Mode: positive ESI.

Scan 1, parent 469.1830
69.070,17 C5H9+
149.023,100 C8H5O3+
167.033,2
199.075,6 C13H11O2+
217.085,56 C13H13O3+
219.174,3
235.096,23 C13H15O4+
253.107,6 C13H17O5+
303.158,4 C18H23O4+ loss of C8H6O4
383.112,30 C21H19O7+ loss of C5H10O
401.122,34 C21H21O8+ loss of C5H8
469.185,20 precursor
-> Ion formula probably C26H29O8+. Estimated probability 0.58. Elutes at 16.9 min.

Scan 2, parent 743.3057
195.062,18 C8H12NaO4+
209.078,12 C9H14NaO4+
213.073,16 C8H14NaO5+
281.099,68 C12H18NaO6+
295.114,64 C13H20NaO6+
299.109,39 C12H20NaO7+
313.125,12 C13H22NaO7+
367.135,66 C16H24NaO8+
381.151,100 C17H26NaO8+
385.146,45 C16H26NaO9+
399.161,38 C17H28NaO9+
453.172,26 C20H30NaO10+
467.187,84 C21H32NaO10+
471.182,29 C20H32NaO11+
485.198,41 C21H34NaO11+
539.208,3
553.223,49 C25H38NaO12+ loss of C8H14O5
557.220,6
571.232,19
639.259,16 C29H44NaO14+ loss of C4H8O3
657.271,12 C29H46NaO15+ loss of C4H6O2
711.183,2
743.306,31 precursor
-> C33H52NaO17+; most likely C33H52O17 as [M+Na]+. No structure assigned. Class: Carboxylic acids and derivatives. Estimated probability 0.98. Elutes at 16.2 min.
Possible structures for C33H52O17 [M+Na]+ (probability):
  COC(=O)CC(C)OC(=O)CC(C)OC(=O)CC(C)OC(=O)CC(C)OC(=O)CC(C)OC(=O)CC(C)OC(=O)CC(C)OC(=O)CC(C)O (in silico): 0.16
  not listed: 0.84

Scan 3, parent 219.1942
55.054,10 C4H7+ loss of C8H20O3
57.070,17 C4H9+ loss of C8H18O3
73.064,3
83.085,17 C6H11+ loss of C6H16O3
89.059,100
101.096,40 C6H13O+ loss of C6H14O2
107.070,36 C4H11O3+ loss of C8H16
130.086,3
142.122,3
145.122,12 C8H17O2+ loss of C4H10O
159.116,3
163.133,10 C8H19O3+ loss of C4H8
173.132,2
201.127,3
201.163,2
219.195,3 precursor
-> Ion formula C12H27O3+; adduct and structure open. Class: Organooxygen compounds. Estimated probability 1.00. Elutes at 16.3 min.

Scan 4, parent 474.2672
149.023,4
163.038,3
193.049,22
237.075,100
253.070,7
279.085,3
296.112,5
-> No confident match or formula. Elutes at 17.2 min.

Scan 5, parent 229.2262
57.070,3
130.159,100 C8H20N+ loss of C5H9NO
156.138,13 C9H18NO+ loss of C4H11N
229.227,43 precursor
-> C13H29N2O+; most likely C13H28N2O as [M+H]+. No structure assigned. Estimated probability 0.96. Elutes at 16.8 min.
Possible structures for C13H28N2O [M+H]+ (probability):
  1,1,3-tributylurea, CCCCNC(=O)N(CCCC)CCCC: 0.22
  not listed: 0.78

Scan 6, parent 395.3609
95.085,1
107.085,1
109.100,1
121.101,1
133.100,1
135.079,1
145.101,1
147.117,1
157.100,1
159.116,1
175.111,1
180.174,1
189.127,1
197.201,11 C12H25N2+ loss of C12H22O2
199.110,1
217.122,3
335.217,1
377.210,1
377.250,1
377.352,41 C24H45N2O+ loss of H2O
395.362,100 precursor
-> Ion formula probably C24H47N2O2+. Estimated probability 0.78. Elutes at 17.1 min.

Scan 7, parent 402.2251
95.085,10 C7H11+
109.101,12 C8H13+
123.117,11 C9H15+
135.117,6 C10H15+
137.132,33 C10H17+
177.163,13 C13H21+
191.179,77 C14H23+
192.029,6 C9H6NO4+
196.023,12 C8H6NO5+
203.178,7 C15H23+ loss of C8H9NO5
242.080,10 C14H12NO3+ loss of C9H20O2
248.091,16 C13H14NO4+ loss of C10H18O
260.091,32 C14H14NO4+ loss of C9H18O
266.102,7 C13H16NO5+ loss of C10H16
274.105,8
278.101,23 C14H16NO5+ loss of C9H16
284.126,8 C17H18NO3+ loss of C6H14O2
288.122,11 C16H18NO4+ loss of C7H14O
302.138,36 C17H20NO4+ loss of C6H12O
316.154,13 C18H22NO4+ loss of C5H10O
322.215,14 C22H28NO+ loss of CH4O4
328.154,13 C19H22NO4+ loss of C4H10O
340.226,45 C22H30NO2+ loss of CH2O3
348.196,7 C23H26NO2+ loss of 3 H2O
358.236,14 C22H32NO3+ loss of CO2
366.205,29 C23H28NO3+ loss of 2 H2O
384.215,100 C23H30NO4+ loss of H2O
402.226,57 precursor
-> Ion formula C23H32NO5+; adduct and structure open. Estimated probability 1.00. Elutes at 16.7 min.

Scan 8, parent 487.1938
69.069,15 C5H9+
149.023,100 C8H5O3+
167.033,8 C8H7O4+
199.075,4 C13H11O2+
217.085,25 C13H13O3+
235.096,93 C13H15O4+
253.106,30 C13H17O5+
303.159,3
321.169,34 C18H25O5+ loss of C8H6O4
383.111,31 C21H19O7+ loss of C5H12O2
401.122,36 C21H21O8+ loss of C5H10O
469.184,11 C26H29O8+ loss of H2O
-> Ion formula C26H31O9+; adduct and structure open. Estimated probability 0.94. Elutes at 16.8 min.

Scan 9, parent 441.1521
69.070,7 C5H9+
115.086,4
149.023,100 C8H5O3+
189.054,27 C11H9O3+
207.065,5 C11H11O4+
217.085,15 C13H13O3+
235.096,7 C13H15O4+
275.127,2
373.090,4
383.112,23 C21H19O7+ loss of C3H6O
401.122,29 C21H21O8+ loss of C3H4
441.153,25 precursor
-> Ion formula C24H25O8+; adduct and structure open. Class: Benzene and substituted derivatives. Estimated probability 0.94. Elutes at 16.4 min.

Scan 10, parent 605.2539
57.990,1
69.070,2 C5H9+
143.034,1 C6H7O4+
149.023,7 C8H5O3+
149.059,1
171.118,1
184.072,4 C9H12O4+•
185.078,1
185.096,1
193.049,8 C10H9O4+
199.076,2
217.085,2 C13H13O3+
223.071,1
235.097,2
255.083,10 C10H16NaO6+
305.098,4 C14H18NaO6+
323.149,1
353.156,4 C16H26NaO7+
373.161,5 C19H26NaO6+
377.124,2
403.097,1
403.172,13 C20H28NaO7+
421.293,3 C25H41O5+ loss of C4HNaO7
422.299,1
489.172,24 C23H30NaO10+ loss of C6H12O2
511.046,1
519.185,3
605.255,100 precursor
-> C29H42NaO12+; most likely C29H42O12 as [M+Na]+. No structure assigned. Estimated probability 0.93. Elutes at 16.6 min.

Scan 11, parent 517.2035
69.070,5 C5H9+
149.023,100 C8H5O3+
167.034,2
189.054,21 C11H9O3+
207.065,79 C11H11O4+
217.085,14 C13H13O3+
235.096,22 C13H15O4+
253.106,16 C13H17O5+
275.127,5 C16H19O4+
293.138,68 C16H21O5+
351.178,4 C19H27O6+ loss of C8H6O4
355.081,12 C19H15O7+ loss of C8H18O3
373.090,4
383.111,24 C21H19O7+ loss of C6H14O3
401.122,30 C21H21O8+ loss of C6H12O2
441.154,54 C24H25O8+ loss of C3H8O2
517.205,7 precursor
-> Ion formula C27H33O10+; adduct and structure open. Estimated probability 0.92. Elutes at 16.2 min.

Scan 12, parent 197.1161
57.070,3
95.049,4
97.028,11 C5H5O2+ loss of C6H12O
99.044,5 C5H7O2+ loss of C6H10O
113.059,2
123.044,12 C7H7O2+ loss of C4H10O
137.096,4
141.054,100 C7H9O3+ loss of C4H8
151.111,6 C10H15O+ loss of CH2O2
179.106,48 C11H15O2+ loss of H2O
197.117,92 precursor
-> C11H17O3+; most likely C11H16O3 as [M+H]+. No structure assigned. Estimated probability 0.85. Elutes at 16.4 min.
Possible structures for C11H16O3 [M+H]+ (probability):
  5,5-dimethyl-2-(2-oxopropyl)cyclohexane-1,3-dione, CC(=O)CC1C(=O)CC(C)(C)CC1=O: 0.07
  2-tert-butyl-4,8-dioxatricyclo[4.2.1.03,7]nonan-5-one, CC(C)(C)C1C2CC3C(=O)OC1C3O2: 0.03
  not listed: 0.90

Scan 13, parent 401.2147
69.069,10 C5H9+
83.049,3
101.059,12 C5H9O2+
111.044,19 C6H7O2+
129.054,71 C6H9O3+
141.091,3
147.065,54 C6H11O4+
169.086,24 C9H13O3+
179.106,4
187.096,67 C9H15O4+
197.117,10 C11H17O3+
215.127,100 C11H19O4+ loss of C9H14O4
255.158,20 C14H23O4+ loss of C6H10O4
273.169,5 C14H25O5+ loss of C6H8O3
401.216,39 precursor
-> C20H33O8+; most likely C20H32O8 as [M+H]+. No structure assigned. Estimated probability 0.95. Elutes at 16.4 min.

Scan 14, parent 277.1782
81.069,3
95.085,3
111.044,11 C6H7O2+ loss of C11H18O
121.101,3
125.059,3
133.101,3
135.116,5 C10H15+ loss of C7H10O3
137.059,100 C8H9O2+ loss of C9H16O
147.116,4 C11H15+ loss of C6H10O3
149.096,3
151.075,3
161.095,6 C11H13O+ loss of C6H12O2
163.111,3
165.090,3
175.057,3
175.111,5 C12H15O+ loss of C5H10O2
179.106,3
189.073,4
193.122,2
203.088,4
203.179,7 C15H23+ loss of C2H2O3
213.163,3
217.104,2
221.189,2
231.173,10 C16H23O+ loss of CH2O2
249.184,5 C16H25O2+ loss of CO
-> Ion formula C17H25O3+; adduct and structure open. Estimated probability 1.00. Elutes at 17.3 min.

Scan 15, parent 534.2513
69.033,99 C4H5O+
87.044,6 C4H7O2+
155.070,100 C8H11O3+
173.081,9 C8H13O4+
241.107,7 C12H17O5+
259.117,6 C12H19O6+
345.153,2
516.368,2
-> C24H40NO12+; most likely C24H36O12 as [M+NH4]+. No structure assigned. Class: Carboxylic acids and derivatives. Estimated probability 0.84. Elutes at 16.6 min.
Possible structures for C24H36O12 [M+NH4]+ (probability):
  CC1CC(=O)OC(C)CC(=O)OC(C)CC(=O)OC(C)CC(=O)OC(C)CC(=O)OC(C)CC(=O)O1: 0.41
  not listed: 0.59

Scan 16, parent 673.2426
115.075,4 C6H11O2+
129.054,3 C6H9O3+
149.022,3 C8H5O3+
149.096,3 C10H13O+
187.096,5 C9H15O4+
207.063,6 C9H12NaO4+
215.125,6 C9H20NaO4+
225.074,3 C9H14NaO5+
255.083,4 C10H16NaO6+
255.159,4
270.160,3
321.169,6 C18H25O5+
323.074,7 C15H15O8+
373.091,5 C19H17O8+
401.214,3 C18H34NaO8+
419.168,9 C22H27O8+
421.148,3 C21H25O9+
441.151,6 C22H26NaO8+
459.162,18
471.160,4 C23H28NaO9+
489.168,3
557.162,35 C26H30NaO12+ loss of C6H12O2
557.234,5 C28H38NaO10+ loss of C4H4O4
575.242,2
587.171,4 C27H32NaO13+ loss of C5H10O
629.397,10
655.370,4
673.243,100 precursor
-> C32H42NaO14+; most likely C32H42O14 as [M+Na]+. No structure assigned. Estimated probability 0.91. Elutes at 17.5 min.

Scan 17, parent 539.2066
195.062,12 C8H12NaO4+
281.099,66 C12H18NaO6+
367.135,60 C16H24NaO8+ loss of C8H12O4
453.172,35 C20H30NaO10+ loss of C4H6O2
521.286,1
539.207,100 precursor
-> Ion formula C24H36NaO12+; adduct and structure open. Estimated probability 1.00. Elutes at 16.6 min.

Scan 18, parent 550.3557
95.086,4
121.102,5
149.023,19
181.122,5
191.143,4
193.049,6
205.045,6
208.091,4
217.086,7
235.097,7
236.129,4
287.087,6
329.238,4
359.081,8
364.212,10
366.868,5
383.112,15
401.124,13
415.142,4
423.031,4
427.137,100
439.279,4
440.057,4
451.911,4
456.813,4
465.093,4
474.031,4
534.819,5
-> Not annotated. Elutes at 16.9 min.

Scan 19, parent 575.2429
104.107,1
149.023,2 C8H5O3+
167.034,1
217.086,1
225.072,3 C9H14NaO5+
253.106,3 C13H17O5+
255.083,2 C10H16NaO6+
321.169,16 C18H25O5+
323.147,2 C17H23O6+
361.162,8 C18H26NaO6+
373.090,1
373.159,1
459.162,40 C22H28NaO9+ loss of C6H12O2
460.167,2
489.172,5 C23H30NaO10+ loss of C5H10O
575.245,100 precursor
-> C28H40NaO11+; most likely C28H40O11 as [M+Na]+. No structure assigned. Estimated probability 0.94. Elutes at 16.5 min.

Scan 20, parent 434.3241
112.112,67 C7H14N+
177.127,5 C12H17O+
266.211,2
284.221,2
398.305,3 C26H40NO2+ loss of 2 H2O
416.315,36 C26H42NO3+ loss of H2O
434.326,100 precursor
-> Ion formula C26H44NO4+; adduct and structure open. Class: Steroids and steroid derivatives. Estimated probability 1.00. Elutes at 17.4 min.

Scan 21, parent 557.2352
69.069,10 C5H9+
149.023,100 C8H5O3+
167.033,3
181.064,4 C13H9O+
193.049,53 C10H9O4+
199.075,34 C13H11O2+
217.085,53 C13H13O3+
235.095,4
243.100,4 C15H15O3+
253.106,42 C13H17O5+
255.086,10 C12H15O6+
261.111,20 C15H17O4+
279.122,16 C15H19O5+
341.064,42 C18H13O7+
359.074,2
385.090,72 C20H17O8+ loss of C10H20O2
403.101,16 C20H19O9+ loss of C10H18O
427.136,6 C23H23O8+ loss of C7H14O2
471.163,20 C25H27O9+ loss of C5H10O
-> Ion formula probably C30H37O10+. Estimated probability 0.57. Elutes at 16.7 min.

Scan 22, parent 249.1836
81.069,1
95.085,1 C7H11+ loss of C9H14O2
107.085,2 C8H11+ loss of C8H14O2
109.101,1 C8H13+ loss of C8H12O2
119.085,1
121.101,1 C9H13+ loss of C7H12O2
133.101,3 C10H13+ loss of C6H12O2
135.116,1
147.116,4 C11H15+ loss of C5H10O2
149.132,1
151.112,1
161.132,3 C12H17+ loss of C4H8O2
163.148,8 C12H19+ loss of C4H6O2
165.127,4 C11H17O+ loss of C5H8O
171.116,2 C13H15+ loss of C3H10O2
173.132,5 C13H17+ loss of C3H8O2
177.163,4 C13H21+ loss of C3H4O2
179.143,1 C12H19O+ loss of C4H6O
179.179,1
189.128,1
189.163,6 C14H21+ loss of C2H4O2
203.179,10 C15H23+ loss of CH2O2
207.137,1 C13H19O2+ loss of C3H6
207.174,8 C14H23O+ loss of C2H2O
213.163,25 C16H21+ loss of 2 H2O
221.189,9 C15H25O+ loss of CO
231.174,22 C16H23O+ loss of H2O
249.184,100 precursor
-> C16H25O2+; most likely C16H24O2 as [M+H]+. No structure assigned. Estimated probability 0.77. Elutes at 16.1 min.

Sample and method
Source given for the study: environmental samples
Acquired on: LTQ Orbitrap Elite
Preparation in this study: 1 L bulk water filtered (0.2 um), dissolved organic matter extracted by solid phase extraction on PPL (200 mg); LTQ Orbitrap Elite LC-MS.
Extract: solid phase extraction, PPL 200 mg
Material: bulk seawater dissolved organic matter
Title: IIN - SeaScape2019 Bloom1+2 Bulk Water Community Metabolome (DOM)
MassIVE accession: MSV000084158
